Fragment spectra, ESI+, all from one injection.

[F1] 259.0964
153.0684,4 C12H9+
173.0585,4 C11H9O2+ (C4H6O2 lost)
174.0321,5
189.0499,8
201.0584,4
202.0217,4
205.0440,7
213.0547,8 C13H9O3+ (C2H6O lost)
215.0691,4 C13H11O3+ (C2H4O lost)
217.0496,20 C12H9O4+ (C3H6 lost)
227.0676,11
229.0511,24 C13H9O4+ (C2H6 lost)
230.0596,7
259.0961,100 C15H15O4+ precursor
Which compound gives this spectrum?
Composition C15H15O4+; not identified further. Retention 655 s.
Possible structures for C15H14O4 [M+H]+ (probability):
- 0.07 5-Methoxyseselin, COc1cc2c(c3oc(=O)ccc13)C=CC(C)(C)O2
- 0.05 Alloxanthoxyletin, COc1cc2oc(=O)ccc2c2c1C=CC(C)(C)O2
- 0.03 Luvangetin, COc1c2c(cc3ccc(=O)oc13)C=CC(C)(C)O2
- 0.03 Xanthoxyletin, COc1c2c(cc3oc(=O)ccc13)OC(C)(C)C=C2
- 0.82 none of these

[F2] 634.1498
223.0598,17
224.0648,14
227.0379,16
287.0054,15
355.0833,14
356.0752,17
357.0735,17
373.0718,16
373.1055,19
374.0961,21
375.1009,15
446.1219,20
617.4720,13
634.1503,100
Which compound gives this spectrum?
No annotation. Retention 671 s.

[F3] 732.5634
262.2514,13 C18H32N+
263.2553,5
272.2572,5 C16H34NO2+
280.2629,24 C18H34NO+
298.2736,12 C18H36NO2+
299.2793,5
534.4884,9 C34H64NO3+
552.4988,30 C34H66NO4+
553.5046,14
570.4210,4
570.5102,100 C34H68NO5+
571.5157,33
572.5137,6
732.5676,6 C40H78NO10+ precursor
Annotation?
C40H78NO10+; most likely C40H77NO10 as [M+H]+. No structure assigned. Retention 676 s.

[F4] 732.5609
262.2549,8
280.2640,13 C18H34NO+
298.2783,4
534.4844,4
552.4993,31 C34H66NO4+
553.5060,6
570.5087,100 C34H68NO5+
571.5132,39
572.5209,7 C34H70NO5+
732.5588,7 C40H78NO10+ precursor
Identity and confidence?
C40H78NO10+; most likely C40H77NO10 as [M+H]+. No structure assigned. Retention 677 s.

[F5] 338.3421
81.0698,2 C6H9+
83.0853,5 C6H11+
97.1005,4 C7H13+
111.1182,3
114.0905,3 C6H12NO+
128.1073,3 C7H14NO+
135.1178,3 C10H15+
142.1232,2 C8H16NO+
149.1329,4 C11H17+
212.2028,2
303.3070,3
321.3124,10 C22H41O+ (NH3 lost)
322.3179,2
338.3418,100 C22H44NO+ precursor
Which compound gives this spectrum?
Lipid FA 22:1 amide (C22H43NO, [M+H]+), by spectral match. Double-bond position and branching are not determined. Retention 683 s.

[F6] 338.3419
83.0856,2 C6H11+
85.1010,2 C6H13+
97.1015,4 C7H13+
109.1016,2 C8H13+
111.1161,2 C8H15+
114.0899,2 C6H12NO+
128.1066,2 C7H14NO+
135.1156,2 C10H15+
149.1321,2 C11H17+
268.2655,2 C17H34NO+ (C5H10 lost)
303.3044,3 C22H39+ (H2O + NH3 lost)
321.3161,11 C22H41O+ (NH3 lost)
322.3168,2
338.3419,100 C22H44NO+ precursor
Best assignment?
Lipid FA 22:1 amide (C22H43NO, [M+H]+), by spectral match. Double-bond position and branching are not determined. Retention 684 s.

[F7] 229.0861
147.0448,2 C9H7O2+ (C5H6O lost)
155.0874,6
158.0737,2
159.0477,10
173.1784,2
175.0391,16 C10H7O3+ (C4H6 lost)
176.0420,2
185.1044,2
187.0396,9 C11H7O3+ (C3H6 lost)
187.0767,2 C12H11O2+ (C2H2O lost)
201.0911,4 C13H13O2+ (CO lost)
213.0566,7
214.0632,8
229.0867,100 C14H13O3+ precursor
Best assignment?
C14H13O3+; most likely C14H12O3 as [M+H]+. No structure assigned. Retention 687 s.
Possible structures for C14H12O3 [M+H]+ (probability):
- 0.19 Seselin, CC1(C)C=Cc2c(ccc3ccc(=O)oc23)O1
- 0.11 Xanthyletin, CC1(C)C=Cc2cc3ccc(=O)oc3cc2O1
- 0.70 none of these

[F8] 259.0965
133.0679,2
147.0423,2
161.0578,3
189.0556,8 C11H9O3+ (C4H6O lost)
205.0491,12 C11H9O4+ (C4H6 lost)
207.8952,3
210.8963,2
212.8870,2
217.0455,5
227.0744,3
229.0501,17 C13H9O4+ (C2H6 lost)
243.0663,6 C14H11O4+ (CH4 lost)
244.0713,4
259.0958,100 C15H15O4+ precursor
What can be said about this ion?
Composition C15H15O4+; not identified further. Retention 688 s.

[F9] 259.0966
135.0876,3
189.0535,4 C11H9O3+ (C4H6O lost)
193.0484,7 C10H9O4+ (C5H6 lost)
201.0531,5 C12H9O3+ (C3H6O lost)
202.0293,5
203.0686,4 C12H11O3+ (C3H4O lost)
205.0506,10 C11H9O4+ (C4H6 lost)
217.0551,15
227.0679,10 C14H11O3+ (CH4O lost)
229.0494,24 C13H9O4+ (C2H6 lost)
231.1003,4 C14H15O3+ (CO lost)
243.0654,9 C14H11O4+ (CH4 lost)
254.9044,4
259.0958,100 C15H15O4+ precursor
Which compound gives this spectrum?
Composition C15H15O4+; not identified further. Retention 722 s.

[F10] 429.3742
135.0804,3 C9H11O+
149.0981,5
163.1123,12 C11H15O+
165.0903,45 C10H13O2+
175.1144,3
177.0939,7
191.1067,8 C12H15O2+
205.1232,8 C13H17O2+
219.1399,8
261.1924,3
275.2004,3 C18H27O2+
303.2332,4 C20H31O2+
317.2469,3 C21H33O2+
429.3736,100 C29H49O2+ precursor
What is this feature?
Composition C29H49O2+; not identified further. Retention 754 s.
Possible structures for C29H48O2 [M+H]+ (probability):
- 0.26 Cc1c(C)c2c(c(C)c1O)CCC(C)(C=CCC(C)CCCC(C)CCCC(C)C)O2
- 0.74 none of these

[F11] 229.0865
128.0619,3
146.0358,3
147.0417,2
158.0740,3
159.0428,9 C10H7O2+ (C4H6O lost)
169.0669,3
175.0388,14 C10H7O3+ (C4H6 lost)
184.8917,3
186.9872,4
187.0403,11 C11H7O3+ (C3H6 lost)
212.9887,3
213.0547,14 C13H9O3+ (CH4 lost)
214.0607,11
229.0855,100 C14H13O3+ precursor
What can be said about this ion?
Composition C14H13O3+; not identified further. Retention 755 s.

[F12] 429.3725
137.0984,4
149.0936,4
165.0920,54 C10H13O2+
166.0938,10
173.1325,5 C13H17+
177.0900,9 C11H13O2+
191.1091,16
204.1151,4
205.1230,12 C13H17O2+
219.1353,8
261.1930,4
289.2219,7
318.2469,4
429.3746,100 C29H49O2+ precursor
What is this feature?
Composition C29H49O2+; not identified further. Retention 756 s.

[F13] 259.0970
90.9767,5
177.0541,6 C10H9O3+ (C5H6O lost)
193.0473,4
201.0571,5
205.0488,23 C11H9O4+ (C4H6 lost)
217.0499,12 C12H9O4+ (C3H6 lost)
218.0550,7
226.0590,5
227.0638,5
227.0826,7
229.0478,31 C13H9O4+ (C2H6 lost)
243.0637,11 C14H11O4+ (CH4 lost)
244.0749,6
259.0961,100 C15H15O4+ precursor
Identity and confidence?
Composition C15H15O4+; not identified further. Retention 756 s.

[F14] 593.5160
95.0853,22 C7H11+
132.9907,6
133.0996,6 C10H13+
141.1281,5 C9H17O+
245.2285,6
263.2360,10 C18H31O+
313.2740,100 C19H37O3+
314.2771,34
337.2742,98 C21H37O3+
338.2803,28
575.5015,52 C37H67O4+ (H2O lost)
576.5166,14
577.5040,6
593.5159,14 C37H69O5+ precursor
Annotation?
C37H69O5+; most likely C37H68O5 as [M+H]+. No structure assigned. Retention 760 s.

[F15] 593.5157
95.0883,8
109.1013,23 C8H13+
121.1030,8
133.1017,9 C10H13+
245.2267,23 C18H29+
263.2369,14 C18H31O+
310.3106,9
313.2740,100 C19H37O3+
314.2749,28
337.2733,66 C21H37O3+
338.2777,16
575.5073,60 C37H67O4+ (H2O lost)
576.5083,24
593.5201,18 C37H69O5+ precursor
What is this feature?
C37H69O5+; most likely C37H68O5 as [M+H]+. No structure assigned. Retention 761 s.

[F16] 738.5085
148.9973,7
183.0424,7
306.2827,11
337.2689,6
465.2411,7 C25H38O6P+
595.4722,100
596.3619,6
596.4712,31
597.4830,21
599.5001,10 C39H67O4+
611.4720,6
617.4458,15
735.4955,12
736.5200,7
Identity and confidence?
Composition C41H73NO8P+; not identified further. Retention 763 s.

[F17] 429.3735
81.0663,6
137.0932,8
163.1124,15 C11H15O+
164.0856,18
165.0907,100 C10H13O2+
166.0969,11
175.1136,9
177.0903,10 C11H13O2+
177.1272,6 C12H17O+
191.1073,12 C12H15O2+
205.1197,7
219.1501,9
427.3126,7
429.3726,98 C29H49O2+ precursor
Which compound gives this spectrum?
Composition C29H49O2+; not identified further. Retention 805 s.

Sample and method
Organism: Citrus sinensis
Instrument: maXis 4G
Preparation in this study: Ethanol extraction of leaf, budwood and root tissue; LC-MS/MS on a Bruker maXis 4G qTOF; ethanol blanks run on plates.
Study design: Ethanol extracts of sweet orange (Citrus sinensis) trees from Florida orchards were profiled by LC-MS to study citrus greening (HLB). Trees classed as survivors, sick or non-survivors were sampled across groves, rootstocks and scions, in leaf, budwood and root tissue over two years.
Sample metadata: health: Sick; extract: ethanol; disease rating: 4; material: Leaf; setting: orchard grove; genotype: rootstock Swingle; strain: Valencia scion
Study: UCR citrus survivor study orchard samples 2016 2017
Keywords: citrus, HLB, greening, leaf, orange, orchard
